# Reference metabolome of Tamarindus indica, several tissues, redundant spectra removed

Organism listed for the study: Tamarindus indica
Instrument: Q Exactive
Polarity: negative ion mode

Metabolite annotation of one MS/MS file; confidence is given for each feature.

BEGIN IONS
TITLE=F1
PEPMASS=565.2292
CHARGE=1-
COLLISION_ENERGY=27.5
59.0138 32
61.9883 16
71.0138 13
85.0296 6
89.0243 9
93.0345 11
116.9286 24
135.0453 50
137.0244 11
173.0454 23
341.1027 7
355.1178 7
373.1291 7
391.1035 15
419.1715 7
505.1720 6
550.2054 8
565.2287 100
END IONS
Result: The ion is C28H37O12-. (p = 0.99).
Assigned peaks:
59.0138 = C2H3O2-
71.0138 = C3H3O2-
85.0296 = C4H5O2-
89.0243 = C3H5O3-
93.0345 = C6H5O-
135.0453 = C8H7O2-
137.0244 = C7H5O3-
173.0454 = C7H9O5-
341.1027 = C19H17O6-
373.1291 = C20H21O7-
391.1035 = C19H19O9-
419.1715 = C22H27O8-
505.1720 = C25H29O11- (C3H8O lost)
550.2054 = C27H34O12-•
565.2287 = C28H37O12- (precursor)

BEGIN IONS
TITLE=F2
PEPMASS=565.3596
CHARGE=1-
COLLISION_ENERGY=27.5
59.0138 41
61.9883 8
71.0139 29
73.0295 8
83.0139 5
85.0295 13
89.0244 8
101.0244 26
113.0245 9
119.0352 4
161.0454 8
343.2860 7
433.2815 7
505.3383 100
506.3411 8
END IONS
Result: Level 4: C28H53O11-.
Assigned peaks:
59.0138 = C2H3O2-
71.0139 = C3H3O2-
73.0295 = C3H5O2-
83.0139 = C4H3O2-
85.0295 = C4H5O2-
89.0244 = C3H5O3-
101.0244 = C4H5O3-
113.0245 = C5H5O3-
119.0352 = C4H7O4-
161.0454 = C6H9O5-
343.2860 = C20H39O4-
433.2815 = C22H41O8-
505.3383 = C26H49O9- (C2H4O2 lost)

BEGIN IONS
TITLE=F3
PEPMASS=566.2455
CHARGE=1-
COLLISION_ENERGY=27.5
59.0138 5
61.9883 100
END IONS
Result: Formula only (level 4): ion C24H40NO14-; adduct uncertain.
Assigned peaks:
59.0138 = C2H3O2-

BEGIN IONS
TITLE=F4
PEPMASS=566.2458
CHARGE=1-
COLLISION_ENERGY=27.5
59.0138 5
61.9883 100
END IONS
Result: Level 4: C24H40NO14-.
Assigned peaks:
59.0138 = C2H3O2-

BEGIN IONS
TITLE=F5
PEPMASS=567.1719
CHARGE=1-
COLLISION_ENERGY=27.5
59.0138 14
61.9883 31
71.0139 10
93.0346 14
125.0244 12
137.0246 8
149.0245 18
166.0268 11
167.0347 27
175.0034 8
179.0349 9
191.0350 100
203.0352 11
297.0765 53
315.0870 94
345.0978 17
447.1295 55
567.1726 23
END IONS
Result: The ion is C26H31O14-. (p = 1.00).
Assigned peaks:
59.0138 = C2H3O2-
71.0139 = C3H3O2-
93.0346 = C6H5O-
125.0244 = C6H5O3-
137.0246 = C7H5O3-
149.0245 = C8H5O3-
166.0268 = C8H6O4-•
167.0347 = C8H7O4-
179.0349 = C9H7O4-
191.0350 = C10H7O4-
203.0352 = C11H7O4-
297.0765 = C17H13O5-
315.0870 = C17H15O6-
345.0978 = C18H17O7-
447.1295 = C22H23O10-
567.1726 = C26H31O14- (precursor)

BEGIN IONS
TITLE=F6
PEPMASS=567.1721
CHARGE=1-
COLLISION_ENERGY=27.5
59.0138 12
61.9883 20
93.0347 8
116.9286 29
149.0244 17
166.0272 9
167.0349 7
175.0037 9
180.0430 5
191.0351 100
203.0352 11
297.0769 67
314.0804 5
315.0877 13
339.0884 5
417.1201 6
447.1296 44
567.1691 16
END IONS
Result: The ion is C26H31O14-. (p = 1.00).
Assigned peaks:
59.0138 = C2H3O2-
93.0347 = C6H5O-
149.0244 = C8H5O3-
167.0349 = C8H7O4-
191.0351 = C10H7O4-
203.0352 = C11H7O4-
297.0769 = C17H13O5-
315.0877 = C17H15O6-
339.0884 = C19H15O6-
417.1201 = C21H21O9-
447.1296 = C22H23O10-
567.1691 = C26H31O14- (precursor)

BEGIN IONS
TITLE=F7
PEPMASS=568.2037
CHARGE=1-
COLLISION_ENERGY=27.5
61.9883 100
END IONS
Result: Level 4: C26H34NO13-.

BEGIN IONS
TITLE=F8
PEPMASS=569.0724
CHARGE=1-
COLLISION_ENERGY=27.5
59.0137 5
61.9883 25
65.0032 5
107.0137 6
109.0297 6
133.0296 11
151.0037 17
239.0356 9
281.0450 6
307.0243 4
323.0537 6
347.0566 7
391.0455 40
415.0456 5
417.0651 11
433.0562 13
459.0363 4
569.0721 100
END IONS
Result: The ion is C30H17O12-. (p = 1.00).
Assigned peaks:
59.0137 = C2H3O2-
65.0032 = C4HO-
109.0297 = C6H5O2-
133.0296 = C8H5O2-
347.0566 = C20H11O6-
391.0455 = C21H11O8-
433.0562 = C23H13O9-
569.0721 = C30H17O12- (precursor)

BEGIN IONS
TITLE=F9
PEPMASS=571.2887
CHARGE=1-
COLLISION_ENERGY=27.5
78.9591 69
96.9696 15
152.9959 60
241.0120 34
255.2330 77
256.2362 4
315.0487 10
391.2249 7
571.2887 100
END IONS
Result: Fragments are those of a lysophosphatidylinositol. Mass fits LPI 16:0, C25H49O12P, as [M-H]-.
Assigned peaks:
78.9591 = O3P-
96.9696 = H2O4P-
152.9959 = C3H6O5P-
241.0120 = C6H10O8P-
255.2330 = C16H31O2-
315.0487 = C9H16O10P-
571.2887 = C25H48O12P- (precursor)

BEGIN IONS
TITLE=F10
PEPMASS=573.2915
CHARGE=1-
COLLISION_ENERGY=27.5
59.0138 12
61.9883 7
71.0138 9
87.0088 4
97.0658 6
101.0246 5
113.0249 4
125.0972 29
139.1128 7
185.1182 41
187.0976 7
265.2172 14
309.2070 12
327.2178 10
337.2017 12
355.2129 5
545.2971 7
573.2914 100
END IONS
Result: Tentative composition C28H45O12-. (p = 0.83).
Assigned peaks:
59.0138 = C2H3O2-
71.0138 = C3H3O2-
87.0088 = C3H3O3-
97.0658 = C6H9O-
101.0246 = C4H5O3-
113.0249 = C5H5O3-
125.0972 = C8H13O-
139.1128 = C9H15O-
185.1182 = C10H17O3-
187.0976 = C9H15O4-
265.2172 = C17H29O2-
309.2070 = C18H29O4-
327.2178 = C18H31O5-
337.2017 = C19H29O5-
355.2129 = C19H31O6-
545.2971 = C27H45O11- (CO lost)
573.2914 = C28H45O12- (precursor)

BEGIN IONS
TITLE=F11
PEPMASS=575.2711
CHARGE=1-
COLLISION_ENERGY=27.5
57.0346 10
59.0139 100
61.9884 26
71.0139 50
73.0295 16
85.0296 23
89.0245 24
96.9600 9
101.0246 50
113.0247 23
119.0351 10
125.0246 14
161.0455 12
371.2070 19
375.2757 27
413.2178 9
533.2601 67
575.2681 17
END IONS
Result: The ion is C27H43O13-. (p = 1.00).
Assigned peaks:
57.0346 = C3H5O-
59.0139 = C2H3O2-
71.0139 = C3H3O2-
73.0295 = C3H5O2-
85.0296 = C4H5O2-
89.0245 = C3H5O3-
101.0246 = C4H5O3-
113.0247 = C5H5O3-
119.0351 = C4H7O4-
125.0246 = C6H5O3-
161.0455 = C6H9O5-
371.2070 = C19H31O7-
375.2757 = C20H39O6-
413.2178 = C21H33O8-
533.2601 = C25H41O12- (C2H2O lost)
575.2681 = C27H43O13- (precursor)

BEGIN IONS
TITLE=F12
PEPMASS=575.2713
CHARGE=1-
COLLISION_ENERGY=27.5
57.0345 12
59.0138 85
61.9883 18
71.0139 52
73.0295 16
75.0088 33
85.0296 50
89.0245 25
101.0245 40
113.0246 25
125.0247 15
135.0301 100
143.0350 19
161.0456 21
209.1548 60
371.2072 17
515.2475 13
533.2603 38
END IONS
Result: The ion is C27H43O13-. (p = 1.00).
Assigned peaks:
57.0345 = C3H5O-
59.0138 = C2H3O2-
71.0139 = C3H3O2-
73.0295 = C3H5O2-
75.0088 = C2H3O3-
85.0296 = C4H5O2-
89.0245 = C3H5O3-
101.0245 = C4H5O3-
113.0246 = C5H5O3-
125.0247 = C6H5O3-
135.0301 = C4H7O5-
143.0350 = C6H7O4-
161.0456 = C6H9O5-
209.1548 = C13H21O2-
371.2072 = C19H31O7-
533.2603 = C25H41O12- (C2H2O lost)

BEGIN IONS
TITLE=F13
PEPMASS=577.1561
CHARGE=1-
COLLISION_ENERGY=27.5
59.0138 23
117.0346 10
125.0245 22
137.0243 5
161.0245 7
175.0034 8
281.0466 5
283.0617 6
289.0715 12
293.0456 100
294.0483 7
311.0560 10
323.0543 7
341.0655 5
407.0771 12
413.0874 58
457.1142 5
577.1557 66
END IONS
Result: Vitexin-2''-O-rhamnoside, CC1OC(OC2C(c3c(O)cc(O)c4c(=O)cc(-c5ccc(O)cc5)oc34)OC(CO)C(O)C2O)C(O)C(O)C1O or a close isomer (C27H30O14, [M-H]-). (p = 0.98).
Assigned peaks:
59.0138 = C2H3O2-
117.0346 = C8H5O-
125.0245 = C6H5O3-
137.0243 = C7H5O3-
161.0245 = C9H5O3-
281.0466 = C16H9O5-
283.0617 = C16H11O5-
289.0715 = C15H13O6-
293.0456 = C17H9O5-
311.0560 = C17H11O6-
413.0874 = C21H17O9-
457.1142 = C23H21O10-
577.1557 = C27H29O14- (precursor)
Possible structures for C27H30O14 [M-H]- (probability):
Vitexin-2''-O-rhamnoside, CC1OC(OC2C(c3c(O)cc(O)c4c(=O)cc(-c5ccc(O)cc5)oc34)OC(CO)C(O)C2O)C(O)C(O)C1O 0.48
CC1OC(Oc2ccccc2-c2cc(=O)c3c(O)cc(O)c(C4OC(CO)C(O)C(O)C4O)c3o2)C(O)C(O)C1O 0.03
other 0.49

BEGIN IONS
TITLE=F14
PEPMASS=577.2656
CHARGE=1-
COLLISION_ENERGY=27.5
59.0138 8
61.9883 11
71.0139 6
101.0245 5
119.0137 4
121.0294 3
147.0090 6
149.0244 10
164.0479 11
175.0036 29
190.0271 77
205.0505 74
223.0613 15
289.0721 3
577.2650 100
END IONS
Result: The ion is C30H41O11-. (p = 1.00).
Assigned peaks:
59.0138 = C2H3O2-
71.0139 = C3H3O2-
101.0245 = C4H5O3-
121.0294 = C7H5O2-
149.0244 = C8H5O3-
164.0479 = C9H8O3-•
190.0271 = C10H6O4-•
205.0505 = C11H9O4-
223.0613 = C11H11O5-
289.0721 = C15H13O6-
577.2650 = C30H41O11- (precursor)

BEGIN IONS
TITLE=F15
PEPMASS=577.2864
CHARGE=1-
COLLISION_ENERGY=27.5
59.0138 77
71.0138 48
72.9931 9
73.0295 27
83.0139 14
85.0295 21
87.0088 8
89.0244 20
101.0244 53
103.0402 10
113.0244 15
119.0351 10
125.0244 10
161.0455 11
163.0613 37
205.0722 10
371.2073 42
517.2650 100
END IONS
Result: The ion is C27H45O13-. (p = 0.97).
Assigned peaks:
59.0138 = C2H3O2-
71.0138 = C3H3O2-
72.9931 = C2HO3-
73.0295 = C3H5O2-
83.0139 = C4H3O2-
85.0295 = C4H5O2-
87.0088 = C3H3O3-
89.0244 = C3H5O3-
101.0244 = C4H5O3-
103.0402 = C4H7O3-
113.0244 = C5H5O3-
119.0351 = C4H7O4-
125.0244 = C6H5O3-
161.0455 = C6H9O5-
163.0613 = C6H11O5-
205.0722 = C8H13O6-
371.2073 = C19H31O7-
517.2650 = C25H41O11- (C2H4O2 lost)

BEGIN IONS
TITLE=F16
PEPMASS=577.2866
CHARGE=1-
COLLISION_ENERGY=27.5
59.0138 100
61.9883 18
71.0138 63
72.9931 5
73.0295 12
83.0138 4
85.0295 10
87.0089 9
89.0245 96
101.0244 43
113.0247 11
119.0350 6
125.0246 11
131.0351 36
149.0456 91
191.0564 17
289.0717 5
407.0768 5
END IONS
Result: The ion is C27H45O13-. (p = 1.00).
Assigned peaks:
59.0138 = C2H3O2-
71.0138 = C3H3O2-
72.9931 = C2HO3-
73.0295 = C3H5O2-
83.0138 = C4H3O2-
85.0295 = C4H5O2-
87.0089 = C3H3O3-
89.0245 = C3H5O3-
101.0244 = C4H5O3-
113.0247 = C5H5O3-
119.0350 = C4H7O4-
125.0246 = C6H5O3-
131.0351 = C5H7O4-
149.0456 = C5H9O5-
191.0564 = C7H11O6-
289.0717 = C15H13O6-

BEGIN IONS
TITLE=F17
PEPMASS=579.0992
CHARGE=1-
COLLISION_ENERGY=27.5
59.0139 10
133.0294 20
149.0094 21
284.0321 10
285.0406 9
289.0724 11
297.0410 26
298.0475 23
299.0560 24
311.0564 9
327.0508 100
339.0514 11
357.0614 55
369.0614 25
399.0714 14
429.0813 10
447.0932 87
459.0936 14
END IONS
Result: C25H23O16-; most likely C25H24O16 as [M-H]-. No structure assigned. (p = 1.00).
Assigned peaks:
59.0139 = C2H3O2-
133.0294 = C8H5O2-
149.0094 = C4H5O6-
284.0321 = C15H8O6-•
285.0406 = C15H9O6-
289.0724 = C15H13O6-
297.0410 = C16H9O6-
299.0560 = C16H11O6-
311.0564 = C17H11O6-
327.0508 = C17H11O7-
339.0514 = C18H11O7-
357.0614 = C18H13O8-
369.0614 = C19H13O8-
447.0932 = C21H19O11-
459.0936 = C22H19O11-

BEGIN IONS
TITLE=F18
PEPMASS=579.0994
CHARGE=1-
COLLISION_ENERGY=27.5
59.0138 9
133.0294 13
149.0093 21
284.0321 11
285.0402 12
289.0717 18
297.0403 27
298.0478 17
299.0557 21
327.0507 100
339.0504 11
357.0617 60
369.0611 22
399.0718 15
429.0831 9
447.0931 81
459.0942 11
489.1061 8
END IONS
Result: C25H23O16-; most likely C25H24O16 as [M-H]-. No structure assigned. (p = 1.00).
Assigned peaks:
59.0138 = C2H3O2-
133.0294 = C8H5O2-
149.0093 = C4H5O6-
284.0321 = C15H8O6-•
285.0402 = C15H9O6-
289.0717 = C15H13O6-
297.0403 = C16H9O6-
298.0478 = C16H10O6-•
299.0557 = C16H11O6-
327.0507 = C17H11O7-
357.0617 = C18H13O8-
369.0611 = C19H13O8-
399.0718 = C20H15O9-
429.0831 = C21H17O10-
447.0931 = C21H19O11-
459.0942 = C22H19O11-

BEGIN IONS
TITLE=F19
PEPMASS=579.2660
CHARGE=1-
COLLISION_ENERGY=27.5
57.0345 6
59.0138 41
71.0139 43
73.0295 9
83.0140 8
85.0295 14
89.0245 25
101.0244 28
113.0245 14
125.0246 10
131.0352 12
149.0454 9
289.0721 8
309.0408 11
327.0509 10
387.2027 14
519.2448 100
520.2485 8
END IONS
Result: C26H43O14-; most likely C24H40O12 as [M+CH3COO]-. No structure assigned. (p = 0.82).
Assigned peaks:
57.0345 = C3H5O-
59.0138 = C2H3O2-
71.0139 = C3H3O2-
73.0295 = C3H5O2-
83.0140 = C4H3O2-
85.0295 = C4H5O2-
89.0245 = C3H5O3-
101.0244 = C4H5O3-
113.0245 = C5H5O3-
125.0246 = C6H5O3-
131.0352 = C5H7O4-
149.0454 = C5H9O5-
289.0721 = C15H13O6-
309.0408 = C17H9O6-
387.2027 = C19H31O8-
519.2448 = C24H39O12- (C2H4O2 lost)

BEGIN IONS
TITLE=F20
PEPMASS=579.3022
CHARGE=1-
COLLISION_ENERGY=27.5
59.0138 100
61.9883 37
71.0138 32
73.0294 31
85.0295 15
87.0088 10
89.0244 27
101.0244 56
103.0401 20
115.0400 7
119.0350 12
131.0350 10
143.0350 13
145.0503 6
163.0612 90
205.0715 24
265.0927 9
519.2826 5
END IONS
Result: The ion is C27H47O13-. (p = 1.00).
Assigned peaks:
59.0138 = C2H3O2-
71.0138 = C3H3O2-
73.0294 = C3H5O2-
85.0295 = C4H5O2-
87.0088 = C3H3O3-
89.0244 = C3H5O3-
101.0244 = C4H5O3-
103.0401 = C4H7O3-
115.0400 = C5H7O3-
119.0350 = C4H7O4-
131.0350 = C5H7O4-
143.0350 = C6H7O4-
145.0503 = C6H9O4-
163.0612 = C6H11O5-
205.0715 = C8H13O6-
265.0927 = C10H17O8-
519.2826 = C25H43O11- (C2H4O2 lost)

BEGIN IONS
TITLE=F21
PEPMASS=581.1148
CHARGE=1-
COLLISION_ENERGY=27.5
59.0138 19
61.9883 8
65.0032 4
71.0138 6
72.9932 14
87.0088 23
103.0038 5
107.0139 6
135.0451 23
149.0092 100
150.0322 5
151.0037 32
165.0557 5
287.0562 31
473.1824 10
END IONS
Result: Tentative composition C25H25O16-. (p = 0.83).
Assigned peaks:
59.0138 = C2H3O2-
65.0032 = C4HO-
71.0138 = C3H3O2-
72.9932 = C2HO3-
87.0088 = C3H3O3-
103.0038 = C3H3O4-
135.0451 = C8H7O2-
149.0092 = C4H5O6-
165.0557 = C9H9O3-
287.0562 = C15H11O6-

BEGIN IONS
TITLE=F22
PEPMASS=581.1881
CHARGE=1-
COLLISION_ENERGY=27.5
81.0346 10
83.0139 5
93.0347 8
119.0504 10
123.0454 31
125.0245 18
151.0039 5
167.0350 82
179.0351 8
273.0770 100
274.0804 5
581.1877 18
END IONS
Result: C27H34O14, seen as [M-H]-. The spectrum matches naringin dihydrochalcone, CC1OC(OC2C(Oc3cc(O)c(C(=O)CCc4ccc(O)cc4)c(O)c3)OC(CO)C(O)C2O)C(O)C(O)C1O (MSI level 2). Regioisomers cannot be ruled out by MS2. (Phenylpropanoids and polyketides > Flavonoids).
Assigned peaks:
81.0346 = C5H5O-
93.0347 = C6H5O-
119.0504 = C8H7O-
123.0454 = C7H7O2-
125.0245 = C6H5O3-
167.0350 = C8H7O4-
179.0351 = C9H7O4-
273.0770 = C15H13O5-
581.1877 = C27H33O14- (precursor)

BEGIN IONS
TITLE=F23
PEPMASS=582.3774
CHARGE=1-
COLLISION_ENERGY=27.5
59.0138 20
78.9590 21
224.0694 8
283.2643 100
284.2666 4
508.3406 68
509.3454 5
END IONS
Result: Lipid LPC 18:0 (C26H54NO7P, [M+CH3COO]-), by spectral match. Belongs to lysophosphatidylcholine.
Assigned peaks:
78.9590 = O3P-
224.0694 = C7H15NO5P-
283.2643 = C18H35O2-
508.3406 = C25H51NO7P- (C3H6O2 lost)

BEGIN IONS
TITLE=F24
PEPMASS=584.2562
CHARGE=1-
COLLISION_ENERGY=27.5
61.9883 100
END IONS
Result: Level 4: C24H42NO15-.

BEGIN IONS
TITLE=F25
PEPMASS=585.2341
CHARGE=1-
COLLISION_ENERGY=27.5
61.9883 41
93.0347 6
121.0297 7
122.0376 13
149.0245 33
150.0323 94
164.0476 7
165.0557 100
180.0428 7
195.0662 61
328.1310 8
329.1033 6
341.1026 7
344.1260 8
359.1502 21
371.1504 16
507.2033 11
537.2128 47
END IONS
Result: The ion is C31H37O11-. (p = 0.98).
Assigned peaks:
93.0347 = C6H5O-
121.0297 = C7H5O2-
122.0376 = C7H6O2-•
149.0245 = C8H5O3-
150.0323 = C8H6O3-•
165.0557 = C9H9O3-
195.0662 = C10H11O4-
329.1033 = C18H17O6-
341.1026 = C19H17O6-
359.1502 = C20H23O6-
371.1504 = C21H23O6-
507.2033 = C29H31O8- (C2H6O3 lost)
537.2128 = C30H33O9- (CH4O2 lost)

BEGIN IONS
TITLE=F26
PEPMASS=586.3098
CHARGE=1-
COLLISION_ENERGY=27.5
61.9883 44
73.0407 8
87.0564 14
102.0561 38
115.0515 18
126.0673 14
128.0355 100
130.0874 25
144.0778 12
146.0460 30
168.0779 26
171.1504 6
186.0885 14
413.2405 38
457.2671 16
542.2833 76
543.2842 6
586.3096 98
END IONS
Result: The ion is C26H44N5O10-. (p = 0.98).
Assigned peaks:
73.0407 = C2H5N2O-
87.0564 = C3H7N2O-
102.0561 = C4H8NO2-
115.0515 = C4H7N2O2-
126.0673 = C5H8N3O-
128.0355 = C5H6NO3-
130.0874 = C6H12NO2-
144.0778 = C5H10N3O2-
146.0460 = C5H8NO4-
168.0779 = C7H10N3O2-
171.1504 = C9H19N2O-
186.0885 = C7H12N3O3-
457.2671 = C21H37N4O7-
542.2833 = C24H40N5O9- (C2H4O lost)
586.3096 = C26H44N5O10- (precursor)

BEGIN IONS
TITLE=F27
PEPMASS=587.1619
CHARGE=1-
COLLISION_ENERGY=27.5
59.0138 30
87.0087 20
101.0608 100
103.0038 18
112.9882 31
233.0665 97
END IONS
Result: The ion is best explained as C25H31O16-.
Assigned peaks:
59.0138 = C2H3O2-
87.0087 = C3H3O3-
101.0608 = C5H9O2-
103.0038 = C3H3O4-
112.9882 = C4HO4-
233.0665 = C9H13O7-

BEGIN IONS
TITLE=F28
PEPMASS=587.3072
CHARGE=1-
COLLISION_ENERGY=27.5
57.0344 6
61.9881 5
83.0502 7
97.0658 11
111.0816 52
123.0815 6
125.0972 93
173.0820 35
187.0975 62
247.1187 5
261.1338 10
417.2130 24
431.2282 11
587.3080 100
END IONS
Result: The ion is C29H47O12-. Likely class: Glycerolipids. (p = 0.99).
Assigned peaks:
57.0344 = C3H5O-
83.0502 = C5H7O-
97.0658 = C6H9O-
111.0816 = C7H11O-
123.0815 = C8H11O-
125.0972 = C8H13O-
173.0820 = C8H13O4-
187.0975 = C9H15O4-
247.1187 = C11H19O6-
261.1338 = C12H21O6-
417.2130 = C20H33O9-
431.2282 = C21H35O9-
587.3080 = C29H47O12- (precursor)

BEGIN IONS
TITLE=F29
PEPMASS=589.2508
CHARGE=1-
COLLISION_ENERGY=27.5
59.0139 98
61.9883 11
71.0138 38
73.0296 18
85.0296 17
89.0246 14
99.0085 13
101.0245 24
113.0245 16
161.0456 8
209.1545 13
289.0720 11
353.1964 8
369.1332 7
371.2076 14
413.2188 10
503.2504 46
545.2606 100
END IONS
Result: The ion is C27H41O14-. (p = 0.99).
Assigned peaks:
59.0139 = C2H3O2-
71.0138 = C3H3O2-
73.0296 = C3H5O2-
85.0296 = C4H5O2-
89.0246 = C3H5O3-
99.0085 = C4H3O3-
101.0245 = C4H5O3-
113.0245 = C5H5O3-
161.0456 = C6H9O5-
209.1545 = C13H21O2-
289.0720 = C15H13O6-
353.1964 = C19H29O6-
371.2076 = C19H31O7-
413.2188 = C21H33O8-
503.2504 = C24H39O11- (C3H2O3 lost)
545.2606 = C26H41O12- (CO2 lost)
